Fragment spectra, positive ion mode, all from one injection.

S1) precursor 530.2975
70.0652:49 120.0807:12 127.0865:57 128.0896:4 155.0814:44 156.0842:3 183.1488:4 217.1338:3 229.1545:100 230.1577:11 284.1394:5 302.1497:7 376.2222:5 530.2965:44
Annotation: Likely formula C27H39N5O6 ([M+H]+, ion C27H40N5O6+). Eluted at 5.5 min.
Assigned peaks: 530.2965: C27H40N5O6+ (precursor) | 376.2222: C20H30N3O4+ | 302.1497: C16H20N3O3+ | 284.1394: C16H18N3O2+ | 229.1545: C11H21N2O3+ | 183.1488: C10H19N2O+ | 155.0814: C7H11N2O2+ | 127.0865: C6H11N2O+ | 120.0807: C8H10N+ | 70.0652: C4H8N+
Chance of each structure for C27H39N5O6 [M+H]+: CCC(C)C(NC(=O)C1CCCN1C(=O)C(Cc1ccccc1)NC(=O)C1CCCN1C(=O)CN)C(=O)O (0.49) | CC(C)CC(NC(=O)C1CCCN1C(=O)C(Cc1ccccc1)NC(=O)C1CCCN1C(=O)CN)C(=O)O (0.21) | something else (0.30)

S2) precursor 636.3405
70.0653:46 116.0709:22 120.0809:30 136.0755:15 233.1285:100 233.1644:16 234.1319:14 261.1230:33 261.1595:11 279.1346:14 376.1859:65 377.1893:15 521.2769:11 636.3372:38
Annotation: Likely formula C34H45N5O7 ([M+H]+, ion C34H46N5O7+). Eluted at 5.5 min.
Assigned peaks: 636.3372: C34H46N5O7+ (precursor) | 521.2769: C29H37N4O5+ | 376.1859: C19H26N3O5+ | 279.1346: C14H19N2O4+ | 261.1595: C15H21N2O2+ | 261.1230: C14H17N2O3+ | 233.1644: C14H21N2O+ | 233.1285: C13H17N2O2+ | 136.0755: C8H10NO+ | 120.0809: C8H10N+ | 116.0709: C5H10NO2+ | 70.0653: C4H8N+
Chance of each structure for C34H45N5O7 [M+H]+: CCC(C)C(NC(=O)C(N)Cc1ccccc1)C(=O)N1CCCC1C(=O)NC(Cc1ccc(O)cc1)C(=O)N1CCCC1C(=O)O (in silico) (0.07) | CC(C)CC(NC(=O)C(N)Cc1ccccc1)C(=O)N1CCCC1C(=O)NC(Cc1ccc(O)cc1)C(=O)N1CCCC1C(=O)O (in silico) (0.03) | something else (0.90)

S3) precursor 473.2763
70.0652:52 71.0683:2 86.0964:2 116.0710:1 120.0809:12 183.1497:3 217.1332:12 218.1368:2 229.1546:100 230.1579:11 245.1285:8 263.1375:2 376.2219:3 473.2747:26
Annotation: Ion formula C25H37N4O5+; adduct and structure open. Likely class: Polypeptides. Eluted at 5.6 min.
Assigned peaks: 473.2747: C25H37N4O5+ (precursor) | 245.1285: C14H17N2O2+ | 229.1546: C11H21N2O3+ | 217.1332: C13H17N2O+ | 120.0809: C8H10N+ | 70.0652: C4H8N+

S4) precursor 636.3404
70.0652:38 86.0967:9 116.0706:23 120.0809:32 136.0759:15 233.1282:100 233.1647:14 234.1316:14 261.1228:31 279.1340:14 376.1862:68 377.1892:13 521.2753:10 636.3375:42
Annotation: Likely formula C34H45N5O7 ([M+H]+, ion C34H46N5O7+). Eluted at 5.6 min.
Assigned peaks: 636.3375: C34H46N5O7+ (precursor) | 521.2753: C29H37N4O5+ | 376.1862: C19H26N3O5+ | 279.1340: C14H19N2O4+ | 261.1228: C14H17N2O3+ | 233.1647: C14H21N2O+ | 233.1282: C13H17N2O2+ | 136.0759: C8H10NO+ | 120.0809: C8H10N+ | 116.0706: C5H10NO2+ | 86.0967: C5H12N+ | 70.0652: C4H8N+
Chance of each structure for C34H45N5O7 [M+H]+: CCC(C)C(NC(=O)C(N)Cc1ccccc1)C(=O)N1CCCC1C(=O)NC(Cc1ccc(O)cc1)C(=O)N1CCCC1C(=O)O (in silico) (0.07) | CC(C)CC(NC(=O)C(N)Cc1ccccc1)C(=O)N1CCCC1C(=O)NC(Cc1ccc(O)cc1)C(=O)N1CCCC1C(=O)O (in silico) (0.03) | something else (0.90)

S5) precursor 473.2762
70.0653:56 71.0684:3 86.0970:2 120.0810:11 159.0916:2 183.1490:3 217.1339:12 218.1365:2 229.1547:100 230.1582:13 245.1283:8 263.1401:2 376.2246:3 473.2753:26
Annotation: Ion formula C25H37N4O5+; adduct and structure open. Likely class: Polypeptides. Eluted at 5.6 min.
Assigned peaks: 473.2753: C25H37N4O5+ (precursor) | 245.1283: C14H17N2O2+ | 229.1547: C11H21N2O3+ | 217.1339: C13H17N2O+ | 120.0810: C8H10N+ | 70.0653: C4H8N+

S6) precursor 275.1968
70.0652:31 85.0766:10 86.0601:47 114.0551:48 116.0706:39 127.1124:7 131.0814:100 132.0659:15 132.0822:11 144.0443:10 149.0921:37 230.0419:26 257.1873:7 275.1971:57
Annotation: Likely formula C13H26N2O4 ([M+H]+, ion C13H27N2O4+). Likely class: Carboxylic acids and derivatives. Eluted at 5.6 min.
Assigned peaks: 275.1971: C13H27N2O4+ (precursor) | 257.1873: C13H25N2O3+ loss of H2O | 149.0921: C5H13N2O3+ | 132.0659: C5H10NO3+ | 131.0814: C5H11N2O2+ | 127.1124: C8H15O+ | 116.0706: C5H10NO2+ | 114.0551: C5H8NO2+ | 86.0601: C4H8NO+ | 85.0766: C4H9N2+ | 70.0652: C4H8N+
Chance of each structure for C13H26N2O4 [M+H]+: CCCCCCCC(=O)N(O)CCCC(N)C(=O)O (in silico) (0.13) | something else (0.87)

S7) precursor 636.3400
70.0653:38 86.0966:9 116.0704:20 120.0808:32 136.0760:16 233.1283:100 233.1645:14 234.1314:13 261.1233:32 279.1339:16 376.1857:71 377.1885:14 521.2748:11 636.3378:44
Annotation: Likely formula C34H45N5O7 ([M+H]+, ion C34H46N5O7+). Eluted at 5.6 min.
Assigned peaks: 636.3378: C34H46N5O7+ (precursor) | 521.2748: C29H37N4O5+ | 376.1857: C19H26N3O5+ | 279.1339: C14H19N2O4+ | 261.1233: C14H17N2O3+ | 233.1645: C14H21N2O+ | 233.1283: C13H17N2O2+ | 136.0760: C8H10NO+ | 120.0808: C8H10N+ | 116.0704: C5H10NO2+ | 86.0966: C5H12N+ | 70.0653: C4H8N+
Chance of each structure for C34H45N5O7 [M+H]+: CCC(C)C(NC(=O)C(N)Cc1ccccc1)C(=O)N1CCCC1C(=O)NC(Cc1ccc(O)cc1)C(=O)N1CCCC1C(=O)O (in silico) (0.07) | CC(C)CC(NC(=O)C(N)Cc1ccccc1)C(=O)N1CCCC1C(=O)NC(Cc1ccc(O)cc1)C(=O)N1CCCC1C(=O)O (in silico) (0.03) | something else (0.90)

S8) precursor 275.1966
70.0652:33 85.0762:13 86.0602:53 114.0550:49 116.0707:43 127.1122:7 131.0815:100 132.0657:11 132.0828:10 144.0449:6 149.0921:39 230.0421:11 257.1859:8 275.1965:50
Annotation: Likely formula C13H26N2O4 ([M+H]+, ion C13H27N2O4+). Likely class: Carboxylic acids and derivatives. Eluted at 5.6 min.
Assigned peaks: 275.1965: C13H27N2O4+ (precursor) | 257.1859: C13H25N2O3+ loss of H2O | 149.0921: C5H13N2O3+ | 132.0657: C5H10NO3+ | 131.0815: C5H11N2O2+ | 127.1122: C8H15O+ | 116.0707: C5H10NO2+ | 114.0550: C5H8NO2+ | 86.0602: C4H8NO+ | 85.0762: C4H9N2+ | 70.0652: C4H8N+
Chance of each structure for C13H26N2O4 [M+H]+: CCCCCCCC(=O)N(O)CCCC(N)C(=O)O (in silico) (0.13) | something else (0.87)

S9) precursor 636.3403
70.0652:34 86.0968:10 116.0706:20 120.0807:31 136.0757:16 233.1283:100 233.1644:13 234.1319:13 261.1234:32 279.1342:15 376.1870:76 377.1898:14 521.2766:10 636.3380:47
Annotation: Likely formula C34H45N5O7 ([M+H]+, ion C34H46N5O7+). Eluted at 5.6 min.
Assigned peaks: 636.3380: C34H46N5O7+ (precursor) | 521.2766: C29H37N4O5+ | 376.1870: C19H26N3O5+ | 279.1342: C14H19N2O4+ | 261.1234: C14H17N2O3+ | 233.1644: C14H21N2O+ | 233.1283: C13H17N2O2+ | 136.0757: C8H10NO+ | 120.0807: C8H10N+ | 116.0706: C5H10NO2+ | 86.0968: C5H12N+ | 70.0652: C4H8N+
Chance of each structure for C34H45N5O7 [M+H]+: CCC(C)C(NC(=O)C(N)Cc1ccccc1)C(=O)N1CCCC1C(=O)NC(Cc1ccc(O)cc1)C(=O)N1CCCC1C(=O)O (in silico) (0.07) | CC(C)CC(NC(=O)C(N)Cc1ccccc1)C(=O)N1CCCC1C(=O)NC(Cc1ccc(O)cc1)C(=O)N1CCCC1C(=O)O (in silico) (0.03) | something else (0.90)

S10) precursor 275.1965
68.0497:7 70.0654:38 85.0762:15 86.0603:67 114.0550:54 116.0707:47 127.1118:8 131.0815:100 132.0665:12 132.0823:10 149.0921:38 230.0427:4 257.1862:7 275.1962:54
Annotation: Ion formula C13H27N2O4+; adduct and structure open. Likely class: Carboxylic acids and derivatives. Eluted at 5.6 min.
Assigned peaks: 275.1962: C13H27N2O4+ (precursor) | 257.1862: C13H25N2O3+ loss of H2O | 149.0921: C5H13N2O3+ | 132.0665: C5H10NO3+ | 131.0815: C5H11N2O2+ | 127.1118: C8H15O+ | 116.0707: C5H10NO2+ | 114.0550: C5H8NO2+ | 86.0603: C4H8NO+ | 85.0762: C4H9N2+ | 70.0654: C4H8N+ | 68.0497: C4H6N+

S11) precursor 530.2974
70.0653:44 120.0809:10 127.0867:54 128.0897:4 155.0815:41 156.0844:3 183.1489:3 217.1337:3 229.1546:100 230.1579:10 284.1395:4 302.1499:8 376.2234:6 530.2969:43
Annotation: Likely formula C27H39N5O6 ([M+H]+, ion C27H40N5O6+). Likely class: Polypeptides. Eluted at 5.7 min.
Assigned peaks: 530.2969: C27H40N5O6+ (precursor) | 376.2234: C20H30N3O4+ | 302.1499: C16H20N3O3+ | 284.1395: C16H18N3O2+ | 229.1546: C11H21N2O3+ | 155.0815: C7H11N2O2+ | 127.0867: C6H11N2O+ | 120.0809: C8H10N+ | 70.0653: C4H8N+
Chance of each structure for C27H39N5O6 [M+H]+: CCC(C)C(NC(=O)C1CCCN1C(=O)C(Cc1ccccc1)NC(=O)C1CCCN1C(=O)CN)C(=O)O (0.49) | CC(C)CC(NC(=O)C1CCCN1C(=O)C(Cc1ccccc1)NC(=O)C1CCCN1C(=O)CN)C(=O)O (0.21) | something else (0.30)

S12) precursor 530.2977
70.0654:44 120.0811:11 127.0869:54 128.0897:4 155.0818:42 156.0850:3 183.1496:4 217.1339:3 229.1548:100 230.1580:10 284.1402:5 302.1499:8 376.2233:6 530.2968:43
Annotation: Likely formula C27H39N5O6 ([M+H]+, ion C27H40N5O6+). Likely class: Polypeptides. Eluted at 5.8 min.
Assigned peaks: 530.2968: C27H40N5O6+ (precursor) | 376.2233: C20H30N3O4+ | 302.1499: C16H20N3O3+ | 284.1402: C16H18N3O2+ | 229.1548: C11H21N2O3+ | 155.0818: C7H11N2O2+ | 127.0869: C6H11N2O+ | 120.0811: C8H10N+ | 70.0654: C4H8N+
Chance of each structure for C27H39N5O6 [M+H]+: CCC(C)C(NC(=O)C1CCCN1C(=O)C(Cc1ccccc1)NC(=O)C1CCCN1C(=O)CN)C(=O)O (0.49) | CC(C)CC(NC(=O)C1CCCN1C(=O)C(Cc1ccccc1)NC(=O)C1CCCN1C(=O)CN)C(=O)O (0.21) | something else (0.30)

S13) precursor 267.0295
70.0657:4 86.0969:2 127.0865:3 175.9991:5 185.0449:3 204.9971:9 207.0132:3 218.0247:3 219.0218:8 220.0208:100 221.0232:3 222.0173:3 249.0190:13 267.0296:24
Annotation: Not annotated. Eluted at 5.8 min.

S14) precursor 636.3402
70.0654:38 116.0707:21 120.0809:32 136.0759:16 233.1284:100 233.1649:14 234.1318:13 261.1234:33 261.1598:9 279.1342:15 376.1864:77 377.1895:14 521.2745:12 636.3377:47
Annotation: Likely formula C34H45N5O7 ([M+H]+, ion C34H46N5O7+). Eluted at 5.9 min.
Assigned peaks: 636.3377: C34H46N5O7+ (precursor) | 521.2745: C29H37N4O5+ | 376.1864: C19H26N3O5+ | 279.1342: C14H19N2O4+ | 261.1598: C15H21N2O2+ | 261.1234: C14H17N2O3+ | 233.1649: C14H21N2O+ | 233.1284: C13H17N2O2+ | 136.0759: C8H10NO+ | 120.0809: C8H10N+ | 116.0707: C5H10NO2+ | 70.0654: C4H8N+
Chance of each structure for C34H45N5O7 [M+H]+: CCC(C)C(NC(=O)C(N)Cc1ccccc1)C(=O)N1CCCC1C(=O)NC(Cc1ccc(O)cc1)C(=O)N1CCCC1C(=O)O (in silico) (0.07) | CC(C)CC(NC(=O)C(N)Cc1ccccc1)C(=O)N1CCCC1C(=O)NC(Cc1ccc(O)cc1)C(=O)N1CCCC1C(=O)O (in silico) (0.03) | something else (0.90)

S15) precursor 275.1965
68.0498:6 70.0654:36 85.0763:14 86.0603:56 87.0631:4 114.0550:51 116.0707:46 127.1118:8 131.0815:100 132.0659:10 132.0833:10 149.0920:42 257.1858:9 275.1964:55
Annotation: Ion formula C13H27N2O4+; adduct and structure open. Eluted at 5.9 min.
Assigned peaks: 275.1964: C13H27N2O4+ (precursor) | 257.1858: C13H25N2O3+ loss of H2O | 149.0920: C5H13N2O3+ | 132.0659: C5H10NO3+ | 131.0815: C5H11N2O2+ | 127.1118: C8H15O+ | 116.0707: C5H10NO2+ | 114.0550: C5H8NO2+ | 86.0603: C4H8NO+ | 85.0763: C4H9N2+ | 70.0654: C4H8N+ | 68.0498: C4H6N+

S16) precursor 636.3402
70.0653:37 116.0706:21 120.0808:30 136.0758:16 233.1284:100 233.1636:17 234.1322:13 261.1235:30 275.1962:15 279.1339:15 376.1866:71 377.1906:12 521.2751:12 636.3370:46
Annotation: Likely formula C34H45N5O7 ([M+H]+, ion C34H46N5O7+). Eluted at 5.9 min.
Assigned peaks: 636.3370: C34H46N5O7+ (precursor) | 521.2751: C29H37N4O5+ | 376.1866: C19H26N3O5+ | 279.1339: C14H19N2O4+ | 275.1962: C13H27N2O4+ | 261.1235: C14H17N2O3+ | 233.1284: C13H17N2O2+ | 136.0758: C8H10NO+ | 120.0808: C8H10N+ | 116.0706: C5H10NO2+ | 70.0653: C4H8N+

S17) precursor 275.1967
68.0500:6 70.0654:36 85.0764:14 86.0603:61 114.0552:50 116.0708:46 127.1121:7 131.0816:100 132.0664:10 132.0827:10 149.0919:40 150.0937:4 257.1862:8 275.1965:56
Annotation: Ion formula C13H27N2O4+; adduct and structure open. Likely class: Carboxylic acids and derivatives. Eluted at 5.9 min.
Assigned peaks: 275.1965: C13H27N2O4+ (precursor) | 257.1862: C13H25N2O3+ loss of H2O | 149.0919: C5H13N2O3+ | 132.0664: C5H10NO3+ | 131.0816: C5H11N2O2+ | 127.1121: C8H15O+ | 116.0708: C5H10NO2+ | 114.0552: C5H8NO2+ | 86.0603: C4H8NO+ | 85.0764: C4H9N2+ | 70.0654: C4H8N+ | 68.0500: C4H6N+

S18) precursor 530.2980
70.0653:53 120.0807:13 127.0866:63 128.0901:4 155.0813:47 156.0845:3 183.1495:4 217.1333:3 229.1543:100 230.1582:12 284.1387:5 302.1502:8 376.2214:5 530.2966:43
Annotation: Likely formula C27H39N5O6 ([M+H]+, ion C27H40N5O6+). Likely class: Polypeptides. Eluted at 6.0 min.
Assigned peaks: 530.2966: C27H40N5O6+ (precursor) | 376.2214: C15H30N5O6+ | 302.1502: C16H20N3O3+ | 284.1387: C16H18N3O2+ | 229.1543: C11H21N2O3+ | 155.0813: C7H11N2O2+ | 127.0866: C6H11N2O+ | 120.0807: C8H10N+ | 70.0653: C4H8N+
Chance of each structure for C27H39N5O6 [M+H]+: CCC(C)C(NC(=O)C1CCCN1C(=O)C(Cc1ccccc1)NC(=O)C1CCCN1C(=O)CN)C(=O)O (0.49) | CC(C)CC(NC(=O)C1CCCN1C(=O)C(Cc1ccccc1)NC(=O)C1CCCN1C(=O)CN)C(=O)O (0.21) | something else (0.30)

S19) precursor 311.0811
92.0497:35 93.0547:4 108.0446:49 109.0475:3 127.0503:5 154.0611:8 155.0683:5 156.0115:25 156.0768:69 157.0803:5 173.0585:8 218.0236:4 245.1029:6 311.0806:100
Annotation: Sulfadimethoxine, C12H14N4O4S, [M+H]+, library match (level 2). SMILES COc1cc(NS(=O)(=O)c2ccc(N)cc2)nc(OC)n1 Alternative with the same formula: Sulfadoxine (COc1ncnc(NS(=O)(=O)c2ccc(N)cc2)c1OC). Eluted at 6.0 min.
Assigned peaks: 311.0806: C12H15N4O4S+ (precursor) | 245.1029: C12H13N4O2+ loss of H2O2S | 218.0236: C6H8N3O4S+ loss of C6H7N | 173.0585: C9H7N3O+• | 156.0768: C6H10N3O2+ | 156.0115: C6H6NO2S+ | 154.0611: C6H8N3O2+ | 127.0503: C5H7N2O2+ | 108.0446: C6H6NO+ | 92.0497: C6H6N+

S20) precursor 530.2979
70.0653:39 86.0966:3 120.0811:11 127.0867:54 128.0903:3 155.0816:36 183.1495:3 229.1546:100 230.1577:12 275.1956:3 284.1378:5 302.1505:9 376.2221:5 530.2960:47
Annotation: Likely formula C27H39N5O6 ([M+H]+, ion C27H40N5O6+). Eluted at 6.0 min.
Assigned peaks: 530.2960: C27H40N5O6+ (precursor) | 376.2221: C20H30N3O4+ | 302.1505: C16H20N3O3+ | 229.1546: C11H21N2O3+ | 155.0816: C7H11N2O2+ | 127.0867: C6H11N2O+ | 120.0811: C8H10N+ | 70.0653: C4H8N+
Chance of each structure for C27H39N5O6 [M+H]+: CCC(C)C(NC(=O)C1CCCN1C(=O)C(Cc1ccccc1)NC(=O)C1CCCN1C(=O)CN)C(=O)O (0.49) | CC(C)CC(NC(=O)C1CCCN1C(=O)C(Cc1ccccc1)NC(=O)C1CCCN1C(=O)CN)C(=O)O (0.21) | something else (0.30)

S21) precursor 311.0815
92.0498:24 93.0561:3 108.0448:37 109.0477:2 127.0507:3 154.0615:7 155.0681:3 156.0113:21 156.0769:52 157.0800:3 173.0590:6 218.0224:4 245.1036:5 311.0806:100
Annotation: C12H14N4O4S, seen as [M+H]+. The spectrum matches Sulfadimethoxine, COc1cc(NS(=O)(=O)c2ccc(N)cc2)nc(OC)n1 (MSI level 2). Ambiguous: Sulfadoxine (COc1ncnc(NS(=O)(=O)c2ccc(N)cc2)c1OC) fits too. Compound class: Benzene and substituted derivatives. Eluted at 6.0 min.
Assigned peaks: 311.0806: C12H15N4O4S+ (precursor) | 245.1036: C12H13N4O2+ loss of H2O2S | 218.0224: C6H8N3O4S+ loss of C6H7N | 156.0769: C6H10N3O2+ | 156.0113: C6H6NO2S+ | 154.0615: C6H8N3O2+ | 127.0507: C5H7N2O2+ | 108.0448: C6H6NO+ | 92.0498: C6H6N+

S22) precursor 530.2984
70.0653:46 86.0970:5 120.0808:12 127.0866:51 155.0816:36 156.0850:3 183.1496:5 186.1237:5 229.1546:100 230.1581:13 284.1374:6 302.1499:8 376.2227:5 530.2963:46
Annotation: Likely formula C27H39N5O6 ([M+H]+, ion C27H40N5O6+). Likely class: Polypeptides. Eluted at 6.0 min.
Assigned peaks: 530.2963: C27H40N5O6+ (precursor) | 376.2227: C20H30N3O4+ | 302.1499: C16H20N3O3+ | 229.1546: C11H21N2O3+ | 186.1237: C8H16N3O2+ | 183.1496: C10H19N2O+ | 155.0816: C7H11N2O2+ | 127.0866: C6H11N2O+ | 120.0808: C8H10N+ | 86.0970: C5H12N+ | 70.0653: C4H8N+
Chance of each structure for C27H39N5O6 [M+H]+: CCC(C)C(NC(=O)C1CCCN1C(=O)C(Cc1ccccc1)NC(=O)C1CCCN1C(=O)CN)C(=O)O (0.49) | CC(C)CC(NC(=O)C1CCCN1C(=O)C(Cc1ccccc1)NC(=O)C1CCCN1C(=O)CN)C(=O)O (0.21) | something else (0.30)

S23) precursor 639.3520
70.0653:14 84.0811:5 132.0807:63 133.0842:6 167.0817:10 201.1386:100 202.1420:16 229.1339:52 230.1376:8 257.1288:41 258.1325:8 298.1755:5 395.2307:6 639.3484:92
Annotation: Likely formula C33H46N6O7 ([M+H]+, ion C33H47N6O7+). Eluted at 6.1 min.
Assigned peaks: 639.3484: C33H47N6O7+ (precursor) | 298.1755: C14H24N3O4+ | 257.1288: C15H17N2O2+ | 229.1339: C14H17N2O+ | 201.1386: C13H17N2+ | 167.0817: C8H11N2O2+ | 132.0807: C9H10N+ | 84.0811: C5H10N+ | 70.0653: C4H8N+

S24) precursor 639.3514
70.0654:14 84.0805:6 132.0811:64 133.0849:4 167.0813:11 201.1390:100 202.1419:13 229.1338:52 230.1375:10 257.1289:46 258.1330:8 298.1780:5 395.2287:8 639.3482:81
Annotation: Likely formula C33H46N6O7 ([M+H]+, ion C33H47N6O7+). Eluted at 6.1 min.
Assigned peaks: 639.3482: C33H47N6O7+ (precursor) | 395.2287: C19H31N4O5+ | 257.1289: C15H17N2O2+ | 229.1338: C14H17N2O+ | 201.1390: C13H17N2+ | 167.0813: C8H11N2O2+ | 132.0811: C9H10N+ | 84.0805: C5H10N+ | 70.0654: C4H8N+

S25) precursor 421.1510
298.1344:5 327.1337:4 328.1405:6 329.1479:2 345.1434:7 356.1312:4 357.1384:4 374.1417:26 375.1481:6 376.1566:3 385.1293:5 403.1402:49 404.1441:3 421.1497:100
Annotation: Unassigned. Eluted at 6.4 min.

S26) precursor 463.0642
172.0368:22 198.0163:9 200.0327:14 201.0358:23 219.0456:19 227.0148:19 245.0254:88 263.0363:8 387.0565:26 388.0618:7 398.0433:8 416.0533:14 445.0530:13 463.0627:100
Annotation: Level 4: C18H10ClF3N8O2 | [M+H]+. Eluted at 7.3 min.
Assigned peaks: 463.0627: C18H11ClF3N8O2+ (precursor) | 445.0530: C18H9ClF3N8O+ loss of H2O | 416.0533: C17H8ClF3N8+•

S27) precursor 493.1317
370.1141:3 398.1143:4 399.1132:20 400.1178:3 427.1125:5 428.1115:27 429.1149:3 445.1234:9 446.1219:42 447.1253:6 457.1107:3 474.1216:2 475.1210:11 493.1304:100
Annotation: Formula C18H18F2N10O3S ([M+H]+), rings plus double bonds: 14. No structure assigned. Eluted at 7.5 min.
Assigned peaks: 493.1304: C18H19F2N10O3S+ (precursor) | 475.1210: C18H17F2N10O2S+ loss of H2O | 457.1107: C18H15F2N10OS+ loss of 2 H2O | 446.1219: C17H16F2N10OS+• | 428.1115: C16H16N10O3S+• | 427.1125: C15H17F2N8O3S+ loss of C3H2N2 | 370.1141: C15H18F2N5O2S+

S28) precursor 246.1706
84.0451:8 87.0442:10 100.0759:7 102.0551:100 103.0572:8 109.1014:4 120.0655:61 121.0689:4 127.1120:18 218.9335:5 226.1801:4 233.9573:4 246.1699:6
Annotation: Ion formula C12H24NO4+; adduct and structure open. Eluted at 7.6 min.
Assigned peaks: 246.1699: C12H24NO4+ (precursor) | 127.1120: C8H15O+ | 120.0655: C4H10NO3+ | 109.1014: C8H13+ | 102.0551: C4H8NO2+ | 100.0759: C5H10NO+ | 87.0442: C4H7O2+ | 84.0451: C4H6NO+

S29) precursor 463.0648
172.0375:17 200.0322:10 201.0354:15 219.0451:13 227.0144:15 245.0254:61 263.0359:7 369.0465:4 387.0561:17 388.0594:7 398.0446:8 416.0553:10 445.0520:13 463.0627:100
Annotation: Unassigned. Eluted at 7.6 min.

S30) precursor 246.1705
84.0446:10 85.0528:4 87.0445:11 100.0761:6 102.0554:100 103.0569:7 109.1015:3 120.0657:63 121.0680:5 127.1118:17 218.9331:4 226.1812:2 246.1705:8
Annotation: Ion formula C12H24NO4+; adduct and structure open. Eluted at 7.6 min.
Assigned peaks: 246.1705: C12H24NO4+ (precursor) | 127.1118: C8H15O+ | 120.0657: C4H10NO3+ | 102.0554: C4H8NO2+ | 100.0761: C5H10NO+ | 87.0445: C4H7O2+ | 84.0446: C4H6NO+

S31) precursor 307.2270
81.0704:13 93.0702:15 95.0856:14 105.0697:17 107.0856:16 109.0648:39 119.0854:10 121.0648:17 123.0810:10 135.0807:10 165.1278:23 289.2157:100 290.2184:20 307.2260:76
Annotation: Ion formula C19H31O3+; adduct and structure open. Eluted at 9.1 min.
Assigned peaks: 307.2260: C19H31O3+ (precursor) | 289.2157: C19H29O2+ loss of H2O | 165.1278: C11H17O+ | 135.0807: C9H11O+ | 123.0810: C8H11O+ | 121.0648: C8H9O+ | 119.0854: C9H11+ | 109.0648: C7H9O+ | 107.0856: C8H11+ | 105.0697: C8H9+ | 95.0856: C7H11+ | 93.0702: C7H9+ | 81.0704: C6H9+

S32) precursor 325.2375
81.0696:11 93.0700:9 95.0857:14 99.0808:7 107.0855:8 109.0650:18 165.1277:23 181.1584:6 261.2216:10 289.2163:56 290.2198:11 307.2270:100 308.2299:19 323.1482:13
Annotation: Likely formula C19H32O4 ([M+H]+, ion C19H33O4+). Eluted at 9.1 min.
Assigned peaks: 307.2270: C19H31O3+ loss of H2O | 289.2163: C19H29O2+ loss of 2 H2O | 261.2216: C18H29O+ loss of CH2O2 + H2O | 181.1584: C12H21O+ | 165.1277: C11H17O+ | 109.0650: C7H9O+ | 107.0855: C8H11+ | 99.0808: C6H11O+ | 95.0857: C7H11+ | 93.0700: C7H9+ | 81.0696: C6H9+

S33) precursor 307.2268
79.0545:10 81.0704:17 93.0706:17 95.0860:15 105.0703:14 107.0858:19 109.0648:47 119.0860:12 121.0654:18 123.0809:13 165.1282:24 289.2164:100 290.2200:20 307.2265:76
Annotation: Ion formula C19H31O3+; adduct and structure open. Eluted at 9.1 min.
Assigned peaks: 307.2265: C19H31O3+ (precursor) | 289.2164: C19H29O2+ loss of H2O | 165.1282: C11H17O+ | 123.0809: C8H11O+ | 121.0654: C8H9O+ | 119.0860: C9H11+ | 109.0648: C7H9O+ | 107.0858: C8H11+ | 105.0703: C8H9+ | 95.0860: C7H11+ | 93.0706: C7H9+ | 81.0704: C6H9+ | 79.0545: C6H7+

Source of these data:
Sample origin: Burkholderia cenocepacia
Mass spectrometer: impact II
Preparation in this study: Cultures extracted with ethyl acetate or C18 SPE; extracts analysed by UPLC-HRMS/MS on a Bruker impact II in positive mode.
Genotype: wild type
Extract: C18 SPE
Method: positive mode, impact II
Strain: J2315
Medium: M9 minimal medium
Data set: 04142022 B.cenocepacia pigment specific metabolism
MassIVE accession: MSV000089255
